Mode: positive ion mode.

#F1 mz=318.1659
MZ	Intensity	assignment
72.0816	22.88	C4H10N+
86.0972	100.00	C5H12N+
132.1024	12.15	C6H14NO2+
143.1184	16.97	C7H15N2O+
157.1340	16.46	C8H17N2O+
185.1655	42.97	C10H21N2O+
205.0825	12.08	C7H13N2O5+
210.1133	41.26	C11H16NO3+
212.1289	12.95	C11H18NO3+
272.1502	25.76
Call: C13H24N3O6+; most likely C13H23N3O6 as [M+H]+. No structure assigned. Estimated probability 0.99. Retention time: 5.6 min.

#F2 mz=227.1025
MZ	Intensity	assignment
70.0660	100.00	C4H8N+
84.0452	16.39	C4H6NO+
86.0973	2.94
116.0712	10.96	C5H10NO2+
125.0714	10.20	C6H9N2O+
153.0662	2.84
181.0976	70.70	C9H13N2O2+ loss of CH2O2
199.0913	2.40
209.0927	67.53	C10H13N2O3+ loss of H2O
227.1044	27.88	precursor
Call: Composition C10H15N2O4+; not identified further. Class: Carboxylic acids and derivatives. Estimated probability 1.00. Retention time: 5.6 min.

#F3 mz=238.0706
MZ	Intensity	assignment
109.0290	32.20	C6H5O2+
111.0446	26.92	C6H7O2+
121.0654	18.75	C8H9O+
128.0347	33.43	C5H6NO3+
142.0504	25.29	C6H8NO3+ loss of C5H4O2
164.0710	41.77	C9H10NO2+ loss of C2H2O3
192.0660	100.00	C10H10NO3+ loss of CH2O2
192.1017	32.55
193.0973	17.97
238.0718	84.09	precursor
Call: Composition C11H12NO5+; not identified further. Possibly formed in the source. Estimated probability 1.00. Retention time: 5.6 min.

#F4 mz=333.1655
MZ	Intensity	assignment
70.0660	8.44	C4H8N+
72.0816	4.75	C4H10N+
86.0972	13.13	C5H12N+
110.0719	4.99
112.1127	8.82	C7H14N+
158.1181	100.00	C8H16NO2+
267.1350	9.61	C13H19N2O4+ loss of CH6O3
287.1042	6.47
287.1614	12.82	C13H23N2O5+ loss of CH2O2
315.1470	9.30
Call: C14H25N2O7+; most likely C14H24N2O7 as [M+H]+. No structure assigned. Class: Carboxylic acids and derivatives. Estimated probability 0.89. Retention time: 5.6 min.
Chance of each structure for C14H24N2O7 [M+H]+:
  CC(C)CC(NC(C)C(=O)NC(CCC(=O)O)C(=O)O)C(=O)O (in silico) (12%)
  CCC(C)C(NC(C)C(=O)NC(CCC(=O)O)C(=O)O)C(=O)O (in silico) (5%)
  other (83%)

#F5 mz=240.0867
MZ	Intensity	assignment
76.0401	100.00	C2H6NO2+
84.0452	12.30	C4H6NO+
119.0497	40.85	C8H7O+
129.0663	7.44
148.0761	9.19	C9H10NO+ loss of C2H4O4
165.0552	6.26	C9H9O3+ loss of C2H5NO2
165.1027	11.09
194.0818	39.13	C10H12NO3+ loss of CH2O2
194.1151	5.94
222.1119	4.47
Call: C11H14NO5+; most likely C11H13NO5 as [M+H]+. No structure assigned. Class: Carboxylic acids and derivatives. Estimated probability 0.98. Retention time: 5.7 min.

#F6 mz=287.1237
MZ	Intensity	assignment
70.0659	69.70	C4H8N+
72.0816	33.97	C4H10N+
86.0972	100.00	C5H12N+
112.0763	72.87	C6H10NO+
140.0711	39.07	C7H10NO2+
185.1656	55.03
191.0821	42.31	C10H11N2O2+ loss of C2H8O4
209.0927	57.62	C10H13N2O3+ loss of C2H6O3
227.1033	67.55	C10H15N2O4+ loss of C2H4O2
269.1138	40.20	C12H17N2O5+ loss of H2O
Call: Tentative composition C12H19N2O6+. Estimated probability 0.88. Retention time: 5.7 min.

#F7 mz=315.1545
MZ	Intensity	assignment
70.0659	25.56	C4H8N+
72.0816	12.73	C4H10N+
86.0972	15.25	C5H12N+
142.0505	17.90	C6H8NO3+
154.0866	44.31	C8H12NO2+
183.1133	27.95	C9H15N2O2+
221.1289	15.65	C12H17N2O2+ loss of C2H6O4
238.0719	22.55	C11H12NO5+ loss of C3H11NO
267.1348	23.78	C13H19N2O4+ loss of CH4O2
315.1547	100.00	precursor
Call: Composition C14H23N2O6+; not identified further. Estimated probability 0.98. Retention time: 5.7 min.

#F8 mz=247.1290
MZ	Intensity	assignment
70.0659	7.59	C4H8N+
72.0816	10.00	C4H10N+
81.0342	5.98	C5H5O+
86.0972	12.02	C5H12N+
88.0401	4.09	C3H6NO2+
97.0291	4.70	C5H5O2+
127.0395	5.05	C6H7O3+
144.1023	100.00	C7H14NO2+
201.1320	4.61
219.1134	3.83
Call: C10H19N2O5+; most likely C10H18N2O5 as [M+H]+. No structure assigned. Class: Carboxylic acids and derivatives. Estimated probability 1.00. Retention time: 5.7 min.

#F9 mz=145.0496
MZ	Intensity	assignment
53.0395	3.72
57.0344	4.77	C3H5O+ loss of C3H4O3
71.0500	22.73	C4H7O+ loss of C2H2O3
81.0343	6.96	C5H5O+ loss of CH2O2 + H2O
85.0292	6.32	C4H5O2+ loss of C2H4O2
85.0484	5.85
99.0448	100.00	C5H7O2+ loss of CH2O2
121.9667	7.62
127.0396	31.67	C6H7O3+ loss of H2O
145.0502	21.47	precursor
Call: Composition C6H9O4+; not identified further. Estimated probability 1.00. Retention time: 5.7 min.

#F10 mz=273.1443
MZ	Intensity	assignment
70.0659	68.16	C4H8N+
86.0972	27.98	C5H12N+
116.0712	38.31	C5H10NO2+
130.0867	100.00	C6H12NO2+
157.1339	27.34	C8H17N2O+
189.1028	14.36	C11H13N2O+ loss of CH8O4
219.1135	32.76	C12H15N2O2+ loss of 3 H2O
243.0897	29.69
255.1349	35.77	C12H19N2O4+ loss of H2O
273.1454	57.23	precursor
Call: Composition C12H21N2O5+; not identified further. Class: Carboxylic acids and derivatives. Estimated probability 1.00. Retention time: 5.8 min.

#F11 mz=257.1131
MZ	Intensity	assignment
70.0660	25.00	C4H8N+
88.0401	44.51	C3H6NO2+
111.0446	29.40	C6H7O2+
136.0762	100.00	C8H10NO+
140.0710	33.01	C7H10NO2+
143.0583	35.33
196.0974	28.63	C10H14NO3+ loss of CH3NO2
209.0929	28.52	C10H13N2O3+ loss of CH4O2
221.0929	28.56	C11H13N2O3+ loss of 2 H2O
239.1041	45.71	C11H15N2O4+ loss of H2O
Call: Composition C11H17N2O5+; not identified further. Class: Carboxylic acids and derivatives. Estimated probability 1.00. Retention time: 5.8 min.

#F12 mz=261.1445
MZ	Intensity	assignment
86.0972	63.67	C5H12N+
96.0451	100.00	C5H6NO+
97.0485	55.03
123.0447	22.27	C7H7O2+
124.0483	20.24
126.0919	14.38	C7H12NO+
148.0482	20.69
158.1181	16.24	C8H16NO2+
165.0553	32.86	C9H9O3+ loss of C2H12N2O2
166.0587	53.76
Call: C11H21N2O5+; most likely C11H20N2O5 as [M+H]+. No structure assigned. Class: Carboxylic acids and derivatives. Estimated probability 0.98. Retention time: 5.8 min.

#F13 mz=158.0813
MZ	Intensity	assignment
70.0660	3.66	C4H8N+ loss of C3H4O3
84.0452	5.15	C4H6NO+ loss of C3H6O2
98.0608	39.09	C5H8NO+ loss of C2H4O2
106.9927	11.22
112.0763	35.40	C6H10NO+ loss of CH2O2
112.1127	2.35
125.0032	4.15
130.0869	2.01	C6H12NO2+ loss of CO
140.0712	41.70	C7H10NO2+ loss of H2O
158.0817	100.00	precursor
Call: C7H12NO3+; most likely C7H11NO3 as [M+H]+. No structure assigned. Estimated probability 0.94. Retention time: 5.8 min.

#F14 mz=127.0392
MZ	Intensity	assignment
53.0395	5.17	C4H5+ loss of C2H2O3
81.0343	26.42	C5H5O+ loss of CH2O2
109.0290	100.00	C6H5O2+ loss of H2O
127.0397	22.38	precursor
Call: Composition C6H7O3+; not identified further. Estimated probability 1.00. Retention time: 5.8 min.

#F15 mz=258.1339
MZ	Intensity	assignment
70.0660	12.25	C4H8N+
86.0972	12.74	C5H12N+
88.0401	10.61	C3H6NO2+
98.0606	9.34	C5H8NO+
136.0762	19.14	C8H10NO+
143.0582	100.00
161.0602	24.40	C10H9O2+ loss of C2H11NO3
212.1290	51.07	C11H18NO3+ loss of CH2O2
226.1196	11.55
258.1352	43.63	precursor
Call: Composition C12H20NO5+; not identified further. Class: Carboxylic acids and derivatives. Estimated probability 1.00. Retention time: 5.8 min.

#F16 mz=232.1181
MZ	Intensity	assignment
116.1076	21.00	C6H14NO+
144.1024	100.00	C7H14NO2+ loss of C3H4O3
164.0711	68.59	C9H10NO2+ loss of CH8O3
176.0922	24.03	C7H14NO4+ loss of C3H4O
197.0603	31.50
214.0867	40.04
214.1084	53.09	C10H16NO4+ loss of H2O
214.1437	26.00
215.0716	38.43
232.1194	27.90	precursor
Call: Tentative composition C10H18NO5+. Estimated probability 0.83. Retention time: 5.9 min.

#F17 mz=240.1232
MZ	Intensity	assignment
148.0762	18.86	C9H10NO+ loss of C3H8O3
152.0711	35.82	C8H10NO2+ loss of C4H8O2
164.0711	22.40	C9H10NO2+ loss of C3H8O2
176.0713	43.85	C10H10NO2+ loss of C2H8O2
194.0825	19.27	C10H12NO3+ loss of C2H6O
194.1193	22.02	C11H16NO2+ loss of CH2O2
204.0664	25.78
222.0764	29.35
222.1127	49.88	C12H16NO3+ loss of H2O
240.1233	100.00	precursor
Call: Composition C12H18NO4+; not identified further. Estimated probability 1.00. Retention time: 5.9 min.

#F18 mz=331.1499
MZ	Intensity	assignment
57.0343	8.29	C3H5O+
70.0659	8.67	C4H8N+
72.0816	13.71	C4H10N+
73.0292	17.88	C3H5O2+
151.0870	30.83	C8H11N2O+
169.0977	13.67	C8H13N2O2+
181.0977	33.81	C9H13N2O2+
199.1082	100.00	C9H15N2O3+
287.1245	13.82	C12H19N2O6+ loss of C2H4O
331.1533	14.86	precursor
Call: C14H23N2O7+; most likely C14H22N2O7 as [M+H]+. No structure assigned. Estimated probability 0.96. Retention time: 5.9 min.

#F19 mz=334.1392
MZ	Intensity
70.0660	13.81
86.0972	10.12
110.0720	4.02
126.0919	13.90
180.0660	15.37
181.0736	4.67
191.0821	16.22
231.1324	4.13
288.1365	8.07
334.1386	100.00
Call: Not annotated. Retention time: 5.9 min.

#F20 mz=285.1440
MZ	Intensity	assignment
70.0659	58.98	C4H8N+
116.0711	35.13	C5H10NO2+
128.0711	80.27	C6H10NO2+
130.0868	13.12	C6H12NO2+
143.1182	16.91	C7H15N2O+
169.1341	31.47	C9H17N2O+
239.1034	39.38	C11H15N2O4+ loss of C2H6O
267.1350	13.82	C13H19N2O4+ loss of H2O
268.1181	15.03
285.1459	100.00	precursor
Call: Composition C13H21N2O5+; not identified further. Class: Carboxylic acids and derivatives. Estimated probability 0.99. Retention time: 5.9 min.

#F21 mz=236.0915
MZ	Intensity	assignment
70.0659	100.00	C4H8N+
96.0451	9.34	C5H6NO+
99.0812	11.71	C6H11O+
112.0763	5.98	C6H10NO+
141.0915	7.06
165.0793	4.97
165.1026	5.73
218.0816	9.38	C12H12NO3+ loss of H2O
218.1185	4.69
236.0937	28.04	precursor
Call: C12H14NO4+; most likely C12H13NO4 as [M+H]+. No structure assigned. Estimated probability 0.93. Retention time: 6.0 min.

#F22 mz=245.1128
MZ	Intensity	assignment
70.0659	100.00	C4H8N+
86.0972	4.41	C5H12N+
120.0813	6.78	C8H10N+
130.0867	6.19	C6H12NO2+
154.0867	6.38	C8H12NO2+ loss of C2H5NO3
171.1134	6.92	C8H15N2O2+ loss of C2H2O3
199.1081	9.63	C9H15N2O3+ loss of CH2O2
200.0922	11.32	C9H14NO4+ loss of CH3NO
217.1167	4.89
245.1142	13.83	precursor
Call: Composition C10H17N2O5+; not identified further. Class: Carboxylic acids and derivatives. Estimated probability 1.00. Retention time: 6.0 min.

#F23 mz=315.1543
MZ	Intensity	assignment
70.0660	57.98	C4H8N+
86.0972	78.17	C5H12N+
116.0712	88.51	C5H10NO2+
183.0923	30.28	C12H11N2+
183.1132	32.32	C9H15N2O2+
203.1028	36.02	C8H15N2O4+
221.1294	76.77	C12H17N2O2+ loss of C2H6O4
225.1603	37.59	C12H21N2O2+ loss of C2H2O4
267.1347	100.00	C13H19N2O4+ loss of CH4O2
315.1553	75.43	precursor
Call: Formula only (level 4): C14H22N2O6, [M+H]+. Retention time: 6.1 min.

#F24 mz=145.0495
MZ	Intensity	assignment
53.0394	3.59
55.0187	2.52
57.0343	3.81
71.0499	22.80	C4H7O+ loss of C2H2O3
81.0342	6.43	C5H5O+ loss of CH2O2 + H2O
85.0292	6.38	C4H5O2+ loss of C2H4O2
99.0447	100.00	C5H7O2+ loss of CH2O2
121.9667	11.94
127.0395	29.93	C6H7O3+ loss of H2O
145.0502	19.78	precursor
Call: Composition C6H9O4+; not identified further. Estimated probability 1.00. Retention time: 6.1 min.

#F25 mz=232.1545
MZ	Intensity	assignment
69.0707	3.38
86.0971	100.00	C5H12N+
87.1003	72.90
88.0400	5.72	C3H6NO2+
111.0445	3.66
116.1074	3.36
137.0600	9.39	C8H9O2+ loss of C3H13NO2
144.1022	18.85	C7H14NO2+ loss of C4H8O2
179.0706	5.26
214.1075	3.76
Call: Composition C11H22NO4+; not identified further. Class: Carboxylic acids and derivatives. Estimated probability 0.98. Retention time: 6.1 min.

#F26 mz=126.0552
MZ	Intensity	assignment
53.0394	3.99	C4H5+ loss of C2H3NO2
55.0186	1.39
71.0499	1.59
80.0502	3.69	C5H6N+ loss of CH2O2
81.0342	17.37	C5H5O+ loss of CH3NO
98.0607	1.95
108.0450	35.42	C6H6NO+ loss of H2O
109.0290	62.01	C6H5O2+ loss of NH3
126.0554	100.00	precursor
Call: Composition C6H8NO2+; not identified further. Estimated probability 0.99. Retention time: 6.1 min.

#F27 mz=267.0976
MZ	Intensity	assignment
105.0706	16.63	C8H9+
106.0739	18.44
135.1004	22.03
175.0188	40.91
189.0664	79.96	C10H9N2O2+ loss of C2H6O3
219.0773	15.49	C11H11N2O3+ loss of CH4O2
221.1289	19.90
231.0772	100.00	C12H11N2O3+ loss of 2 H2O
249.0876	23.74	C12H13N2O4+ loss of H2O
249.1307	18.21
Call: C12H15N2O5+; most likely C12H14N2O5 as [M+H]+. No structure assigned. Estimated probability 1.00. Retention time: 6.1 min.

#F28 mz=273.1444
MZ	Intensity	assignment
70.0659	14.28	C4H8N+
84.0452	7.26	C4H6NO+
84.0816	9.33	C5H10N+
86.0971	9.23	C5H12N+
111.0447	11.57	C6H7O2+
116.0712	35.03	C5H10NO2+
130.0867	100.00	C6H12NO2+
154.0867	15.52	C8H12NO2+
156.1387	7.24	C9H18NO+
164.0712	5.74	C9H10NO2+
Call: C12H21N2O5+; most likely C12H20N2O5 as [M+H]+. No structure assigned. Class: Carboxylic acids and derivatives. Estimated probability 0.94. Retention time: 6.1 min.

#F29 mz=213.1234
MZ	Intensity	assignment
70.0660	4.53	C4H8N+
72.0816	3.78	C4H10N+
86.0972	9.48	C5H12N+
123.0922	4.10	C7H11N2+ loss of C3H6O3
135.0921	20.67	C8H11N2+ loss of C2H6O3
149.1078	8.12	C9H13N2+ loss of CH2O2 + H2O
151.0871	3.01	C8H11N2O+ loss of C2H6O2
177.1028	42.14	C10H13N2O+ loss of 2 H2O
195.1132	35.47	C10H15N2O2+ loss of H2O
213.1239	100.00	precursor
Call: Composition C10H17N2O3+; not identified further. Class: Diazines. Estimated probability 1.00. Retention time: 6.2 min.

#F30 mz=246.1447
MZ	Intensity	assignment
70.0659	21.08	C4H8N+
86.0972	28.32	C5H12N+
87.0560	5.38	C3H7N2O+
108.0450	9.46	C6H6NO+
115.0508	5.40	C4H7N2O2+
121.0653	100.00	C8H9O+
126.0555	56.25	C6H8NO2+
132.1024	18.21	C6H14NO2+
189.1240	6.23	C8H17N2O3+ loss of C2H3NO
201.1237	6.89	C9H17N2O3+ loss of CH3NO
Call: C10H20N3O4+; most likely C10H19N3O4 as [M+H]+. No structure assigned. Estimated probability 0.97. Retention time: 6.2 min.

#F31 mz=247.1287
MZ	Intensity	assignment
70.0296	31.45	C3H4NO+
70.0659	70.75	C4H8N+
72.0816	20.19	C4H10N+
81.0343	42.58	C5H5O+
86.0972	100.00	C5H12N+
121.0653	28.86	C8H9O+
122.0687	33.59
126.0555	18.42	C6H8NO2+
132.1024	54.39	C6H14NO2+
201.1238	79.54	C9H17N2O3+ loss of CH2O2
Call: Composition C10H19N2O5+; not identified further. Estimated probability 1.00. Retention time: 6.2 min.

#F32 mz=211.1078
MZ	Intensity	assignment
70.0659	21.35	C4H8N+
72.0816	100.00	C4H10N+
84.0451	40.82	C4H6NO+
86.0972	14.06	C5H12N+
141.1027	17.64	C7H13N2O+ loss of C3H2O2
147.0921	21.07	C9H11N2+ loss of CH2O2 + H2O
155.1184	11.91	C8H15N2O+ loss of C2O2
169.0977	16.10	C8H13N2O2+ loss of C2H2O
183.1134	86.33	C9H15N2O2+ loss of CO
211.1095	51.27	precursor
Call: Composition C10H15N2O3+; not identified further. Class: Carboxylic acids and derivatives. Estimated probability 1.00. Retention time: 6.2 min.

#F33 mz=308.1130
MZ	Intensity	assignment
70.0660	33.69	C4H8N+
72.0816	41.55	C4H10N+
107.0497	24.26	C7H7O+
116.0712	48.80	C5H10NO2+
150.0918	30.79	C9H12NO+
164.1075	18.77	C10H14NO+
166.0503	20.01	C8H8NO3+
177.0553	100.00	C10H9O3+
272.1510	14.86
308.1143	37.99	precursor
Call: Composition C15H18NO6+; not identified further. Estimated probability 1.00. Retention time: 6.3 min.

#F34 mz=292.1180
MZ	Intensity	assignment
70.0660	7.89	C4H8N+
124.0400	7.78	C6H6NO2+
168.0661	36.87	C8H10NO3+
186.0920	7.65	C12H12NO+
200.0712	9.95	C12H10NO2+ loss of C3H8O3
218.0820	6.64	C12H12NO3+ loss of C3H6O2
232.0978	5.46	C13H14NO3+ loss of C2H4O2
256.0594	6.75
274.1072	5.77
292.1177	100.00	precursor
Call: Composition C15H18NO5+; not identified further. Estimated probability 0.99. Retention time: 6.3 min.

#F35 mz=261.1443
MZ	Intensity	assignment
70.0660	57.02	C4H8N+
72.0816	19.20	C4H10N+
86.0972	100.00	C5H12N+
97.0767	62.23	C5H9N2+
102.0557	60.99	C4H8NO2+
114.0919	15.43	C6H12NO+
132.1024	13.89	C6H14NO2+
136.0761	13.03	C8H10NO+
148.0610	11.26	C5H10NO4+
215.1400	19.45	C10H19N2O3+ loss of CH2O2
Call: C11H21N2O5+; most likely C11H20N2O5 as [M+H]+. No structure assigned. Class: Carboxylic acids and derivatives. Estimated probability 0.99. Retention time: 6.4 min.

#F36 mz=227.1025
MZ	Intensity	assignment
70.0660	5.65	C4H8N+
86.0972	35.89	C5H12N+
116.0713	8.26	C5H10NO2+
123.0923	10.00	C7H11N2+
151.0871	10.49	C8H11N2O+ loss of C2H4O3
163.0871	24.04	C9H11N2O+ loss of CH2O2 + H2O
165.1029	7.50	C9H13N2O+ loss of CH2O3
181.0978	41.89	C9H13N2O2+ loss of CH2O2
209.0931	9.41	C10H13N2O3+ loss of H2O
227.1034	100.00	precursor
Call: Composition C10H15N2O4+; not identified further. Estimated probability 1.00. Retention time: 6.4 min.

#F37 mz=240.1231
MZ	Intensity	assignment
80.0502	8.91	C5H6N+
96.0451	6.83	C5H6NO+
109.0290	11.51	C6H5O2+
164.0710	10.08	C9H10NO2+ loss of C3H8O2
176.0712	9.88	C10H10NO2+ loss of C2H8O2
194.0822	9.92	C10H12NO3+ loss of C2H6O
194.1181	11.33	C11H16NO2+ loss of CH2O2
222.1131	100.00	C12H16NO3+ loss of H2O
223.1093	8.24
240.1235	57.52	precursor
Call: Composition C12H18NO4+; not identified further. Estimated probability 1.00. Retention time: 6.4 min.

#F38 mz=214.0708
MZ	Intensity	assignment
70.0659	5.24	C4H8N+
71.0692	2.60
125.0238	100.00	C6H5O3+ loss of C3H7NO2
136.0958	4.27
150.0553	2.79
152.0711	2.02
168.0660	53.81	C8H10NO3+ loss of CH2O2
178.1062	10.80
196.0609	10.72	C9H10NO4+ loss of H2O
196.1164	9.31
Call: C9H12NO5+; most likely C9H11NO5 as [M+H]+. No structure assigned. Class: Carboxylic acids and derivatives. Estimated probability 0.99. Retention time: 6.4 min.
Chance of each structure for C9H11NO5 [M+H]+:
  CC(NC(=O)c1ccc(CO)o1)C(=O)O (in silico) (11%)
  other (89%)

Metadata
Source given for the study: cereal vinegar sediment (food)
MS platform: Q Exactive HF-X
Study design: Untargeted LC-MS/MS profiling of the metabolite composition of cereal vinegar sediment, a precipitate from traditional grain vinegar. Runs are replicate extracts of the same sediment in positive mode; the hepatoprotective mouse study is not part of these runs.
Extract: 80% methanol
Material: cereal vinegar sediment
Method: positive mode, HSS T3, Q Exactive HF-X
Project: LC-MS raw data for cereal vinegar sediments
Tags: cereal vinegar sediment, LC-MS
